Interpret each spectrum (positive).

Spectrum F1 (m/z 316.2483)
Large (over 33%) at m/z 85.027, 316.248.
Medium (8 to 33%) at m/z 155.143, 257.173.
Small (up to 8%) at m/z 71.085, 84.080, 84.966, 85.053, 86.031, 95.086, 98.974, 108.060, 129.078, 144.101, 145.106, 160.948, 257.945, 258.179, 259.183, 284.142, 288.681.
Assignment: Lipid: CAR 10:0 (C17H33NO4, [M+H]+). Retention 13 s. Energy setting: 15.
Peak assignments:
m/z 84.080 C5H10N+
m/z 85.027 C4H5O2+
m/z 144.101 C7H14NO2+
m/z 155.143 C10H19O+
m/z 257.173 C14H25O4+
m/z 316.248 precursor

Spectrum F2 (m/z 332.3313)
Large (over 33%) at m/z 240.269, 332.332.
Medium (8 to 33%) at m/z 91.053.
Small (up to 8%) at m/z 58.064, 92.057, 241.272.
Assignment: [M]+ of C23H42N: Benzyl-dimethyl-tetradecylammonium, CCCCCCCCCCCCCC[N+](C)(C)Cc1ccccc1, or an isomer much like it. Retention 13 s. Energy setting: 15.
Ranked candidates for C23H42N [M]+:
Benzyl-dimethyl-tetradecylammonium, CCCCCCCCCCCCCC[N+](C)(C)Cc1ccccc1, p=0.97
none of these, p=0.03
Peak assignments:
m/z 91.053 C7H7+
m/z 240.269 C16H34N+
m/z 332.332 precursor

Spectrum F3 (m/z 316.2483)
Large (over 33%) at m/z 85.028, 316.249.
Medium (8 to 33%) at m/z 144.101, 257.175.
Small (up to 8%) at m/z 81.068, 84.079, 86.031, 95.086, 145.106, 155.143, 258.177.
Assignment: C17H33NO4, seen as [M+H]+: CAR 10:0. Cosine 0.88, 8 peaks. Retention 15 s. Energy setting: 15.
Peak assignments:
m/z 81.068 C6H9+
m/z 85.028 C4H5O2+
m/z 95.086 C7H11+
m/z 144.101 C7H14NO2+
m/z 155.143 C10H19O+
m/z 257.175 C14H25O4+
m/z 316.249 precursor

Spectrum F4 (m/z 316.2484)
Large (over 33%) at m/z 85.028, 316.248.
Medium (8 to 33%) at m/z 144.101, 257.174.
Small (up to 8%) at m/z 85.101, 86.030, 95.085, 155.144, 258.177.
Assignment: Lipid CAR 10:0 (C17H33NO4, [M+H]+), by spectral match. Compound class: acylcarnitine. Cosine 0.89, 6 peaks. Retention 17 s. Energy setting: 15.
Peak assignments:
m/z 85.028 C4H5O2+
m/z 85.101 C6H13+
m/z 95.085 C7H11+
m/z 144.101 C7H14NO2+
m/z 155.144 C10H19O+
m/z 257.174 C14H25O4+
m/z 316.248 precursor

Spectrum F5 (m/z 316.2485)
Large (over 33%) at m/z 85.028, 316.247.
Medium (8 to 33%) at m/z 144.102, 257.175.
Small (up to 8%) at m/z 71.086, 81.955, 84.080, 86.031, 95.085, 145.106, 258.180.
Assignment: CAR 10:0, C17H33NO4, [M+H]+; acylcarnitine by its class-specific fragments. Retention 18 s. Energy setting: 15.
Peak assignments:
m/z 84.080 C5H10N+
m/z 85.028 C4H5O2+
m/z 95.085 C7H11+
m/z 144.102 C7H14NO2+
m/z 257.175 C14H25O4+
m/z 316.247 precursor

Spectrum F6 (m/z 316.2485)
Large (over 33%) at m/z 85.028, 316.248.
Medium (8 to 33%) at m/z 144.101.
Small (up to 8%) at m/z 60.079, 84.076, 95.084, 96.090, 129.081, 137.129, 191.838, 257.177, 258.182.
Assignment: Lipid CAR 10:0 (C17H33NO4, [M+H]+), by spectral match. Branching and the place of the chain on the backbone are not determined. Belongs to acylcarnitine. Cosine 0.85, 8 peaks. Retention 19 s. Energy setting: 15.
Peak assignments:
m/z 60.079 C3H10N+
m/z 85.028 C4H5O2+
m/z 95.084 C7H11+
m/z 144.101 C7H14NO2+
m/z 316.248 precursor

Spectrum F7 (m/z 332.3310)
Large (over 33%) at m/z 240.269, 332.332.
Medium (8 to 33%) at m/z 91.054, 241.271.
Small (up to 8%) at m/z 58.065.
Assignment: [M]+ of C23H42N: Benzyl-dimethyl-tetradecylammonium, CCCCCCCCCCCCCC[N+](C)(C)Cc1ccccc1, or an isomer much like it. Class: Benzene and substituted derivatives. Retention 20 s. Energy setting: 15.
Ranked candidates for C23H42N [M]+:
Benzyl-dimethyl-tetradecylammonium, CCCCCCCCCCCCCC[N+](C)(C)Cc1ccccc1, p=0.97
none of these, p=0.03
Peak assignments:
m/z 91.054 C7H7+
m/z 240.269 C16H34N+
m/z 332.332 precursor

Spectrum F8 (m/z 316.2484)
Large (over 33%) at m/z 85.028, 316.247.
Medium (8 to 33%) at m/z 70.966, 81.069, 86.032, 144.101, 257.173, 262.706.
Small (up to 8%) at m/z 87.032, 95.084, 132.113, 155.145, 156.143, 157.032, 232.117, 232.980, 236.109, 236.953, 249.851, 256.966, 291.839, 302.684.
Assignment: Level 3: CAR 10:0 | C17H33NO4 | [M+H]+. Retention 20 s. Energy setting: 15.
Peak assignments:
m/z 81.069 C6H9+
m/z 85.028 C4H5O2+
m/z 144.101 C7H14NO2+
m/z 257.173 C14H25O4+
m/z 316.247 precursor

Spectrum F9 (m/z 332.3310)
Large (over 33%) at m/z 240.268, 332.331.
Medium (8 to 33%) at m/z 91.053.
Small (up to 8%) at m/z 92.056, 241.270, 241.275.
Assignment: [M]+ of C23H42N: Benzyl-dimethyl-tetradecylammonium, CCCCCCCCCCCCCC[N+](C)(C)Cc1ccccc1, or an isomer much like it. Class: Benzene and substituted derivatives. Retention 21 s. Energy setting: 15.
Ranked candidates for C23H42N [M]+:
Benzyl-dimethyl-tetradecylammonium, CCCCCCCCCCCCCC[N+](C)(C)Cc1ccccc1, p=0.97
none of these, p=0.03
Peak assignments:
m/z 91.053 C7H7+
m/z 240.268 C16H34N+
m/z 332.331 precursor

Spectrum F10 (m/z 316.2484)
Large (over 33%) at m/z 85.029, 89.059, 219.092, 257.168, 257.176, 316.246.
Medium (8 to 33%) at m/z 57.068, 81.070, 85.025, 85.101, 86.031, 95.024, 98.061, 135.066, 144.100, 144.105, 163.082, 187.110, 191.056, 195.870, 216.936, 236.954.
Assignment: Level 3: CAR 10:0 | C17H33NO4 | [M+H]+. Retention 21 s. Energy setting: 15.
Peak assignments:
m/z 57.068 C4H9+
m/z 81.070 C6H9+
m/z 85.029 C4H5O2+
m/z 85.101 C6H13+
m/z 98.061 C5H8NO+
m/z 135.066 C5H11O4+
m/z 144.100 C7H14NO2+
m/z 257.176 C14H25O4+
m/z 316.246 precursor

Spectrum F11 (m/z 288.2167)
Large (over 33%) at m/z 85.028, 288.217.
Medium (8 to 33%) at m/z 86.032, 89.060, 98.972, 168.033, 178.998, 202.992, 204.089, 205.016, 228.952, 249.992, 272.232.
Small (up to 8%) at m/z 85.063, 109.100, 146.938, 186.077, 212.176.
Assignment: Ion formula C15H30NO4+; adduct and structure open. Class: Fatty Acyls. Retention 21 s. Energy setting: 15.
Peak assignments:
m/z 85.028 C4H5O2+
m/z 85.063 C5H9O+
m/z 109.100 C8H13+
m/z 288.217 precursor

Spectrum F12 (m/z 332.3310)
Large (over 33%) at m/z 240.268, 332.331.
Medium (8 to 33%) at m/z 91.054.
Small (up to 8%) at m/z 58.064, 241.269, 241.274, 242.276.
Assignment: [M]+ of C23H42N: Benzyl-dimethyl-tetradecylammonium, CCCCCCCCCCCCCC[N+](C)(C)Cc1ccccc1, or an isomer much like it. Class: Benzene and substituted derivatives. Retention 22 s. Energy setting: 15.
Ranked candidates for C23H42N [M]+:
Benzyl-dimethyl-tetradecylammonium, CCCCCCCCCCCCCC[N+](C)(C)Cc1ccccc1, p=0.97
none of these, p=0.03
Peak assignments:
m/z 91.054 C7H7+
m/z 240.268 C16H34N+
m/z 332.331 precursor

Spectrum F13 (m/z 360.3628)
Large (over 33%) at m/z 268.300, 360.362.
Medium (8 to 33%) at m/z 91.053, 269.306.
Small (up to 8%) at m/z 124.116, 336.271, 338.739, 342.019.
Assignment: [M]+ of C25H46N: Cetalkonium, CCCCCCCCCCCCCCCC[N+](C)(C)Cc1ccccc1, or an isomer much like it. Class: Benzene and substituted derivatives. Retention 22 s. Energy setting: 15.
Ranked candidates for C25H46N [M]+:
Cetalkonium, CCCCCCCCCCCCCCCC[N+](C)(C)Cc1ccccc1, p=0.96
none of these, p=0.04
Peak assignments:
m/z 91.053 C7H7+
m/z 268.300 C18H38N+
m/z 360.362 precursor

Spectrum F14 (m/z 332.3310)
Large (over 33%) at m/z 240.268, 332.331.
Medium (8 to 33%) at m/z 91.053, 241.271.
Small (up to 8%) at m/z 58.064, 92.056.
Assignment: [M]+ of C23H42N: Benzyl-dimethyl-tetradecylammonium, CCCCCCCCCCCCCC[N+](C)(C)Cc1ccccc1, or an isomer much like it. Class: Benzene and substituted derivatives. Retention 23 s. Energy setting: 15.
Ranked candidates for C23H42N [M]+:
Benzyl-dimethyl-tetradecylammonium, CCCCCCCCCCCCCC[N+](C)(C)Cc1ccccc1, p=0.97
none of these, p=0.03
Peak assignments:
m/z 91.053 C7H7+
m/z 240.268 C16H34N+
m/z 332.331 precursor

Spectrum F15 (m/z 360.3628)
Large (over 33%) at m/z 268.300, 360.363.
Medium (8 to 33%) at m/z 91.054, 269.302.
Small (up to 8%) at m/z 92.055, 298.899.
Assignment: Not annotated. Retention 23 s. Energy setting: 15.

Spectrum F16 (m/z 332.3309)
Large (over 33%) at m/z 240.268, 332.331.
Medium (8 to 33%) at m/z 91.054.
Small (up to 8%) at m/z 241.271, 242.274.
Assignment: [M]+ of C23H42N: Benzyl-dimethyl-tetradecylammonium, CCCCCCCCCCCCCC[N+](C)(C)Cc1ccccc1, or an isomer much like it. Retention 24 s. Energy setting: 15.
Ranked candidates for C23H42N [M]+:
Benzyl-dimethyl-tetradecylammonium, CCCCCCCCCCCCCC[N+](C)(C)Cc1ccccc1, p=0.97
none of these, p=0.03
Peak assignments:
m/z 91.054 C7H7+
m/z 240.268 C16H34N+
m/z 332.331 precursor

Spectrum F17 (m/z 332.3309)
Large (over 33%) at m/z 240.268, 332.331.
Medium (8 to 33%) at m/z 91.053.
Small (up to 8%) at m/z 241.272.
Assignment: [M]+ of C23H42N: Benzyl-dimethyl-tetradecylammonium, CCCCCCCCCCCCCC[N+](C)(C)Cc1ccccc1, or an isomer much like it. Class: Benzene and substituted derivatives. Retention 25 s. Energy setting: 15.
Ranked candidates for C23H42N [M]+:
Benzyl-dimethyl-tetradecylammonium, CCCCCCCCCCCCCC[N+](C)(C)Cc1ccccc1, p=0.97
none of these, p=0.03
Peak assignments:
m/z 91.053 C7H7+
m/z 240.268 C16H34N+
m/z 332.331 precursor

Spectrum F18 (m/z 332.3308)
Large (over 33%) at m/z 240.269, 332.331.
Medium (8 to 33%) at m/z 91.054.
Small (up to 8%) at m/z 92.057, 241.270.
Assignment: [M]+ of C23H42N: Benzyl-dimethyl-tetradecylammonium, CCCCCCCCCCCCCC[N+](C)(C)Cc1ccccc1, or an isomer much like it. Class: Benzene and substituted derivatives. Retention 26 s. Energy setting: 15.
Ranked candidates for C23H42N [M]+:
Benzyl-dimethyl-tetradecylammonium, CCCCCCCCCCCCCC[N+](C)(C)Cc1ccccc1, p=0.97
none of these, p=0.03
Peak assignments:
m/z 91.054 C7H7+
m/z 240.269 C16H34N+
m/z 332.331 precursor

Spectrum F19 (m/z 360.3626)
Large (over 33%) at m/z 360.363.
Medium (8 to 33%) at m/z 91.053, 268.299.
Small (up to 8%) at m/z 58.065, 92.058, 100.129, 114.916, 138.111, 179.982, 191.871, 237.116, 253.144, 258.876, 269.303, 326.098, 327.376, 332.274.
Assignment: [M]+ of C25H46N: Cetalkonium, CCCCCCCCCCCCCCCC[N+](C)(C)Cc1ccccc1, or an isomer much like it. Retention 26 s. Energy setting: 15.
Ranked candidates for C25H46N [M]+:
Cetalkonium, CCCCCCCCCCCCCCCC[N+](C)(C)Cc1ccccc1, p=0.95
none of these, p=0.05
Peak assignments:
m/z 91.053 C7H7+
m/z 268.299 C18H38N+
m/z 360.363 precursor

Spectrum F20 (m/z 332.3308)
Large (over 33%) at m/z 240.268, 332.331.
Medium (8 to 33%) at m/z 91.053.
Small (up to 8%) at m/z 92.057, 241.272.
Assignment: [M]+ of C23H42N: Benzyl-dimethyl-tetradecylammonium, CCCCCCCCCCCCCC[N+](C)(C)Cc1ccccc1, or an isomer much like it. Class: Benzene and substituted derivatives. Retention 28 s. Energy setting: 15.
Ranked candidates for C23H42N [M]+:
Benzyl-dimethyl-tetradecylammonium, CCCCCCCCCCCCCC[N+](C)(C)Cc1ccccc1, p=0.97
none of these, p=0.03
Peak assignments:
m/z 91.053 C7H7+
m/z 240.268 C16H34N+
m/z 332.331 precursor

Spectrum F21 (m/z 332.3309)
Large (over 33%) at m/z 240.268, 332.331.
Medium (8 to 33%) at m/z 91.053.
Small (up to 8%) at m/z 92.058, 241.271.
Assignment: [M]+ of C23H42N: Benzyl-dimethyl-tetradecylammonium, CCCCCCCCCCCCCC[N+](C)(C)Cc1ccccc1, or an isomer much like it. Class: Benzene and substituted derivatives. Retention 29 s. Energy setting: 15.
Ranked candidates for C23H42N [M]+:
Benzyl-dimethyl-tetradecylammonium, CCCCCCCCCCCCCC[N+](C)(C)Cc1ccccc1, p=0.97
none of these, p=0.03
Peak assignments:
m/z 91.053 C7H7+
m/z 240.268 C16H34N+
m/z 332.331 precursor

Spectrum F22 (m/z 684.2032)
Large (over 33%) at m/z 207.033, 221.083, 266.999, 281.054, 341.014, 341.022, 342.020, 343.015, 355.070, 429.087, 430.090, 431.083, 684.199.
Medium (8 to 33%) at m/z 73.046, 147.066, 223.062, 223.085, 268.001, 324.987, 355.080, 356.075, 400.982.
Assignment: Unknown. Retention 30 s. Energy setting: 15.

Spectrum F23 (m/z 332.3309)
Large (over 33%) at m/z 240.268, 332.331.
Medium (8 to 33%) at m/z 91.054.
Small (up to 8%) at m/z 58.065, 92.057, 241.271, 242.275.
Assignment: [M]+ of C23H42N: Benzyl-dimethyl-tetradecylammonium, CCCCCCCCCCCCCC[N+](C)(C)Cc1ccccc1, or an isomer much like it. Class: Benzene and substituted derivatives. Retention 30 s. Energy setting: 15.
Ranked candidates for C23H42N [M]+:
Benzyl-dimethyl-tetradecylammonium, CCCCCCCCCCCCCC[N+](C)(C)Cc1ccccc1, p=0.97
none of these, p=0.03
Peak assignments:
m/z 91.054 C7H7+
m/z 240.268 C16H34N+
m/z 332.331 precursor

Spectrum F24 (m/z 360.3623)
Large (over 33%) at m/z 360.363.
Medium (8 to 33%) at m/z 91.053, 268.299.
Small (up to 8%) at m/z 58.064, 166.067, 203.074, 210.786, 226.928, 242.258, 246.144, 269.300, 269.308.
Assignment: [M]+ of C25H46N: Cetalkonium, CCCCCCCCCCCCCCCC[N+](C)(C)Cc1ccccc1, or an isomer much like it. Class: Benzene and substituted derivatives. Retention 30 s. Energy setting: 15.
Ranked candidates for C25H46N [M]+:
Cetalkonium, CCCCCCCCCCCCCCCC[N+](C)(C)Cc1ccccc1, p=0.96
none of these, p=0.04
Peak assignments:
m/z 91.053 C7H7+
m/z 268.299 C18H38N+
m/z 360.363 precursor

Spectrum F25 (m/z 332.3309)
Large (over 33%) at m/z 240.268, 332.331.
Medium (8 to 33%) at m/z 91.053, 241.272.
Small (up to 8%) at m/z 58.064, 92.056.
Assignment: [M]+ of C23H42N: Benzyl-dimethyl-tetradecylammonium, CCCCCCCCCCCCCC[N+](C)(C)Cc1ccccc1, or an isomer much like it. Class: Benzene and substituted derivatives. Retention 31 s. Energy setting: 15.
Ranked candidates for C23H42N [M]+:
Benzyl-dimethyl-tetradecylammonium, CCCCCCCCCCCCCC[N+](C)(C)Cc1ccccc1, p=0.97
none of these, p=0.03
Peak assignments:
m/z 91.053 C7H7+
m/z 240.268 C16H34N+
m/z 332.331 precursor

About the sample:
Mass spectrometer: Waters SYNAPT G2-S
